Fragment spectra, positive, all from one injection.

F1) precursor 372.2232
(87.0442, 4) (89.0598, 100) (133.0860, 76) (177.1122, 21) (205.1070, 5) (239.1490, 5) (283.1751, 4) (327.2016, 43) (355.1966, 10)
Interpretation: Likely formula C15H30O9 ([M+NH4]+, ion C15H34NO9+). It comes off at 4.0 min.
Ranked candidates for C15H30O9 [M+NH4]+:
O=C(O)CCOCCOCCOCCOCCOCCOCCO: 0.43
COC(=O)COCCOCCOCCOCCOCCOCCO: 0.09
something else: 0.48

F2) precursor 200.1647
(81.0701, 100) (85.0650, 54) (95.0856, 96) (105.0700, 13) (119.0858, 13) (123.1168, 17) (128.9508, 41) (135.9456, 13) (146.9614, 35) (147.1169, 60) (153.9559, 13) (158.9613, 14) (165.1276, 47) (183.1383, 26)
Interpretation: Ion formula C11H22NO2+; adduct and structure open. It comes off at 6.4 min.

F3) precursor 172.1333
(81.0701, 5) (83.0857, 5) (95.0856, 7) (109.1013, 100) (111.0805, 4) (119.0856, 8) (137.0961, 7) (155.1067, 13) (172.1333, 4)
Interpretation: Ion formula C9H18NO2+; adduct and structure open. It comes off at 4.2 min.

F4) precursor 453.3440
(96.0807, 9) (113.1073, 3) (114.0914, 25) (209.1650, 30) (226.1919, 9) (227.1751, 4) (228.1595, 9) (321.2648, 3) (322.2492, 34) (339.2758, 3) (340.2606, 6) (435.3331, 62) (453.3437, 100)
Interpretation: Ion formula C24H45N4O4+; adduct and structure open. Class: Lactams. It comes off at 4.4 min.

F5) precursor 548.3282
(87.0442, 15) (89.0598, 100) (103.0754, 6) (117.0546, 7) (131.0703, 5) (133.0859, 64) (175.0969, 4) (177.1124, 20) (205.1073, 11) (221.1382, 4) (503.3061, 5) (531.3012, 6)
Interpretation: Likely formula C23H46O13 ([M+NH4]+, ion C23H50NO13+). It comes off at 4.9 min.
Ranked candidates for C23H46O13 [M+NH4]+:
O=C(O)CCOCCOCCOCCOCCOCCOCCOCCOCCOCCOCCO: 0.20
COC(=O)COCCOCCOCCOCCOCCOCCOCCOCCOCCOCCO: 0.12
O=COCCOCCOCCOCCOCCOCCOCCOCCOCCOCCOCCO (in silico): 0.11
something else: 0.57

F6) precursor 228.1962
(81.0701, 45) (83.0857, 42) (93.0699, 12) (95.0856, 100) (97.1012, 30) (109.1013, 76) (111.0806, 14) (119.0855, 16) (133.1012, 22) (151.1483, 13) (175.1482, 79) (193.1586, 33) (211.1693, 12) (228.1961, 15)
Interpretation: Ion formula C13H26NO2+; adduct and structure open. It comes off at 8.0 min.

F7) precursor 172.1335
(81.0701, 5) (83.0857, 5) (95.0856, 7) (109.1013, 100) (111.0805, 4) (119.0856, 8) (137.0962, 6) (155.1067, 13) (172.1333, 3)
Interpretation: Ion formula C9H18NO2+; adduct and structure open. It comes off at 7.1 min.

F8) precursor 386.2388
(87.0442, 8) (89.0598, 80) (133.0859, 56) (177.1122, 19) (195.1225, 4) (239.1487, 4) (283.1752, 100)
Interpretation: Likely formula C16H32O9 ([M+NH4]+, ion C16H36NO9+). It comes off at 4.0 min.
Ranked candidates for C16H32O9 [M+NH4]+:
COC(=O)CCOCCOCCOCCOCCOCCOCCO: 0.13
something else: 0.87

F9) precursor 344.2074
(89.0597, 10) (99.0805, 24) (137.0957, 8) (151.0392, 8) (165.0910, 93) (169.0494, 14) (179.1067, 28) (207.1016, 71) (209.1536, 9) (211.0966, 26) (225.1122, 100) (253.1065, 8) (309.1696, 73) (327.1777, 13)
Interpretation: Likely formula C17H26O6 ([M+NH4]+, ion C17H30NO6+). It comes off at 7.8 min.

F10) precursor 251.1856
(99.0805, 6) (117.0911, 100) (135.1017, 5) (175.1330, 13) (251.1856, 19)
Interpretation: Ion formula C12H27O5+; adduct and structure open. It comes off at 4.6 min.

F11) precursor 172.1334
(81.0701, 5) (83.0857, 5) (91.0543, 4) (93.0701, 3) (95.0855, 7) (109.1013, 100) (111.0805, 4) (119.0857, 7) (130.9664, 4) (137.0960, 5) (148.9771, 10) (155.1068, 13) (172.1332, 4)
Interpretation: Ion formula C9H18NO2+; adduct and structure open. It comes off at 4.4 min.

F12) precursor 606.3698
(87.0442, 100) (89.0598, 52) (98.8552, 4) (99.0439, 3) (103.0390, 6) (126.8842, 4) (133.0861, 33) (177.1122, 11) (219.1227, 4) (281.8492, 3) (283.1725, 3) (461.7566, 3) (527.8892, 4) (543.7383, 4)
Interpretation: Likely formula C26H52O14 ([M+NH4]+, ion C26H56NO14+). It comes off at 5.3 min.
Ranked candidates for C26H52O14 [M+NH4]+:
CC(=O)OCCOCCOCCOCCOCCOCCOCCOCCOCCOCCOCCOCCO (in silico): 0.23
something else: 0.77

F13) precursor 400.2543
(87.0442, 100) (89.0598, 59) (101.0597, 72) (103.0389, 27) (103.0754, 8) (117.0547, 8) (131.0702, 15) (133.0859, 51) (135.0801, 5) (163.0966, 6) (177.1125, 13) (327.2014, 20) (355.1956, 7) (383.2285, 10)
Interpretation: Likely formula C17H34O9 ([M+NH4]+, ion C17H38NO9+). It comes off at 4.9 min.
Ranked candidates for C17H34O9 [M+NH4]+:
COCCOCCOCCOCCOCCOCCOCCC(=O)OC: 0.16
CCOC(=O)CCOCCOCCOCCOCCOCCOCCO: 0.12
something else: 0.72

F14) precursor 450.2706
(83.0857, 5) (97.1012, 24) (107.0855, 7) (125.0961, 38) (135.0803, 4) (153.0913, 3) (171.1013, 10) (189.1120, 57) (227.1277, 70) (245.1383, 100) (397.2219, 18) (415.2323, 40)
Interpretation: Ion formula probably C21H40NO9+. It comes off at 7.9 min.

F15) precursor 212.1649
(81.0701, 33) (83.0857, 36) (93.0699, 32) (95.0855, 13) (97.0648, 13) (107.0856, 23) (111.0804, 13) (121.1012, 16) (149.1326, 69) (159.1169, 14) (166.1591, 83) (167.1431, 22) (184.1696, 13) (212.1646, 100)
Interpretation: Ion formula C12H22NO2+; adduct and structure open. It comes off at 6.6 min.

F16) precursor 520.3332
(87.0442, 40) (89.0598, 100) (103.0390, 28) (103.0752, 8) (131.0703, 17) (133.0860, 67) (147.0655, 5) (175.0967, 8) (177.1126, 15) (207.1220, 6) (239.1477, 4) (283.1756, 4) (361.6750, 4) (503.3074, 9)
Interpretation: C22H46O12, [M+NH4]+: undecaethylene glycol or an isomer (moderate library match). OCCOCCOCCOCCOCCOCCOCCOCCOCCOCCOCCO. It comes off at 4.4 min.

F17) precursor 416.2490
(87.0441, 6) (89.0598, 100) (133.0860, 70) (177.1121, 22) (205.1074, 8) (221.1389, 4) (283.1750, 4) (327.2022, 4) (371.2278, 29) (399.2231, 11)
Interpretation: Likely formula C17H34O10 ([M+NH4]+, ion C17H38NO10+). It comes off at 4.3 min.
Ranked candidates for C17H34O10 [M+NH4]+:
O=COCCOCCOCCOCCOCCOCCOCCOCCO (in silico): 0.20
something else: 0.80

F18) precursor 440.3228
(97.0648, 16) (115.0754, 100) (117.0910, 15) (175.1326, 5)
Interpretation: Likely formula C21H42O8 ([M+NH4]+, ion C21H46NO8+). It comes off at 7.3 min.
Ranked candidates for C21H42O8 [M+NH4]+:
CC(O)COC(C)COC(C)COC(C)COC(C)COC(C)COCC1CO1 (in silico): 0.13
something else: 0.87

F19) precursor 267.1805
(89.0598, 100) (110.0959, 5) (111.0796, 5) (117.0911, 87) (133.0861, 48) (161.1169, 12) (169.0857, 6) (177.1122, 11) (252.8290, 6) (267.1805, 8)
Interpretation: Ion formula C12H27O6+; adduct and structure open. It comes off at 4.0 min.

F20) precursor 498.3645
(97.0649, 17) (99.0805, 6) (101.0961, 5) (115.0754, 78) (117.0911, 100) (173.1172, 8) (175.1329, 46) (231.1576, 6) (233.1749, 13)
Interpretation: Likely formula C24H48O9 ([M+NH4]+, ion C24H52NO9+). It comes off at 8.0 min.

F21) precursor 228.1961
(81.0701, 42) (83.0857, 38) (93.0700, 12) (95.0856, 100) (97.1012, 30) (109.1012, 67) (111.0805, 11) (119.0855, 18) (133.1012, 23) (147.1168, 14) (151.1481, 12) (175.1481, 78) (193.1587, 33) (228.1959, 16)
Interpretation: Ion formula C13H26NO2+; adduct and structure open. Class: Fatty Acyls. It comes off at 8.1 min.

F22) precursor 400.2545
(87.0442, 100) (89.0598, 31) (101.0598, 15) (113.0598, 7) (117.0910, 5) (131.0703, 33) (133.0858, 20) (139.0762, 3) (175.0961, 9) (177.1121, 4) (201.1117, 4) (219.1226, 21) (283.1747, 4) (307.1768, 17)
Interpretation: Likely formula C17H34O9 ([M+NH4]+, ion C17H38NO9+). It comes off at 4.3 min.
Ranked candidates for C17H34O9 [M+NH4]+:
COCCOCCOCCOCCOCCOCCOCCC(=O)OC: 0.30
something else: 0.70

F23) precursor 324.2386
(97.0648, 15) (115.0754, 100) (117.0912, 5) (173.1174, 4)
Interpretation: Likely formula C15H30O6 ([M+NH4]+, ion C15H34NO6+). It comes off at 5.6 min.

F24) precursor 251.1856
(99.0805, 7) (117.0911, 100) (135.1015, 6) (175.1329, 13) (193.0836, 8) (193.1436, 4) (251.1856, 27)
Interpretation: Likely formula C12H26O5 ([M+H]+, ion C12H27O5+). It comes off at 4.7 min.
Ranked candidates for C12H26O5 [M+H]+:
CC(O)COCC(C)OC(C)COCC(C)O: 0.29
Tetrapropylene glycol, CC(O)COC(C)COC(C)COC(C)CO: 0.18
CC(O)COC(C)COCC(C)OCC(C)O: 0.17
1-[2-[2-(2-hydroxypropoxy)propoxy]propoxy]propan-2-ol, CC(O)COCC(C)OCC(C)OCC(C)O: 0.09
3-[3-[3-(3-hydroxypropoxy)propoxy]propoxy]propan-1-ol, OCCCOCCCOCCCOCCCO: 0.09
something else: 0.18

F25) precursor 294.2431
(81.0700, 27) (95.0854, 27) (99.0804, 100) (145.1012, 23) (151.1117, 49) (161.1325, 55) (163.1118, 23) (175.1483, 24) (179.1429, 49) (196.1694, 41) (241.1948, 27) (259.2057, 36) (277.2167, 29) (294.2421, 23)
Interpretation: Ion formula C18H32NO2+; adduct and structure open. It comes off at 8.4 min.

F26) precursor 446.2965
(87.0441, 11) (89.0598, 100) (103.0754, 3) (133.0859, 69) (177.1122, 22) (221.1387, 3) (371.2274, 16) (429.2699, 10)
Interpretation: Likely formula C19H40O10 ([M+NH4]+, ion C19H44NO10+). It comes off at 4.3 min.
Ranked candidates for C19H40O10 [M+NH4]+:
CC(O)COCCOCCOCCOCCOCCOCCOCCOCCO: 0.27
CC(CO)OCCOCCOCCOCCOCCOCCOCCOCCO (in silico): 0.09
nonaethylene glycol monomethyl ether, COCCOCCOCCOCCOCCOCCOCCOCCOCCO: 0.07
OCCCOCCOCCOCCOCCOCCOCCOCCOCCO (in silico): 0.04
something else: 0.53

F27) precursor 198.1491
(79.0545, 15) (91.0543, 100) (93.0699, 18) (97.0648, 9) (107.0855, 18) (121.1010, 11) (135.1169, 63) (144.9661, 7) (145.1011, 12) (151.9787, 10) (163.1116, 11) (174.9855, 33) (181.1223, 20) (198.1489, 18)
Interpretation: Ion formula C11H20NO2+; adduct and structure open. It comes off at 5.9 min.

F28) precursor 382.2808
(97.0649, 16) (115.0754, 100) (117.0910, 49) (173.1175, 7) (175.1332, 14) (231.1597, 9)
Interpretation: Likely formula C18H36O7 ([M+NH4]+, ion C18H40NO7+). It comes off at 6.4 min.
Ranked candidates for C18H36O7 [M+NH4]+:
CC(O)COC(C)COC(C)COC(C)COC(C)COCC1CO1 (in silico): 0.07
CC(O)COC(C)COCC(C)OCC(C)OCC1COC(C)(C)O1: 0.04
CC(=O)COCC(C)OCC(C)OCC(C)OCC(C)OCC(C)O (in silico): 0.03
something else: 0.86

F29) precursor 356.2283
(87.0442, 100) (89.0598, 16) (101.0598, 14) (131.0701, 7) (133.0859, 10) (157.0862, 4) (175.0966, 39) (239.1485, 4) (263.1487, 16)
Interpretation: Likely formula C15H30O8 ([M+NH4]+, ion C15H34NO8+). It comes off at 4.1 min.

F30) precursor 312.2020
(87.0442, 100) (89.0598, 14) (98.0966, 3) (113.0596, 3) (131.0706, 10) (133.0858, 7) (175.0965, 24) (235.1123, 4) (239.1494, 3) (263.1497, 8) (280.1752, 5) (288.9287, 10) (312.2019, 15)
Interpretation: Likely formula C13H26O7 ([M+NH4]+, ion C13H30NO7+). It comes off at 4.1 min.
Ranked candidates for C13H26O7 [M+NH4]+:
COCCOCCOCCOCCOCCOC(C)=O: 0.18
2-methoxy-1,4,7,10,13,16-hexaoxacyclooctadecane, COC1COCCOCCOCCOCCOCCO1: 0.07
COCCOCCOCCOCCOCCOCC=O: 0.03
something else: 0.72

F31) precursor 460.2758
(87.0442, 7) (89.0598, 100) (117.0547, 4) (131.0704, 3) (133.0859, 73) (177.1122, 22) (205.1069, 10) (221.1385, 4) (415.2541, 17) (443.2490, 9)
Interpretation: Likely formula C19H38O11 ([M+NH4]+, ion C19H42NO11+). It comes off at 4.5 min.
Ranked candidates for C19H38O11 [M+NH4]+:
O=COCCOCCOCCOCCOCCOCCOCCOCCOCCO (in silico): 0.18
O=C(O)CCOCCOCCOCCOCCOCCOCCOCCOCCO: 0.12
something else: 0.70

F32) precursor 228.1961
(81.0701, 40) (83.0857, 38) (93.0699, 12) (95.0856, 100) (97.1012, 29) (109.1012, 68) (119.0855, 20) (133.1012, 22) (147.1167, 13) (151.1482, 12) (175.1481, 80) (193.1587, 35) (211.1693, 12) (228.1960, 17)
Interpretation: Ion formula C13H26NO2+; adduct and structure open. It comes off at 8.3 min.

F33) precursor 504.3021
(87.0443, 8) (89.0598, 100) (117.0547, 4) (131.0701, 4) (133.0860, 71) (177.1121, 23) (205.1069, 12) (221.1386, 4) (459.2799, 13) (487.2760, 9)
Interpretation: Likely formula C21H42O12 ([M+NH4]+, ion C21H46NO12+). It comes off at 4.7 min.
Ranked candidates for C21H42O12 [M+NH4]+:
O=C(O)CCOCCOCCOCCOCCOCCOCCOCCOCCOCCO: 0.15
COC(=O)COCCOCCOCCOCCOCCOCCOCCOCCOCCO: 0.07
something else: 0.78

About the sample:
Instrument: Q Exactive
Run type: blank
Method: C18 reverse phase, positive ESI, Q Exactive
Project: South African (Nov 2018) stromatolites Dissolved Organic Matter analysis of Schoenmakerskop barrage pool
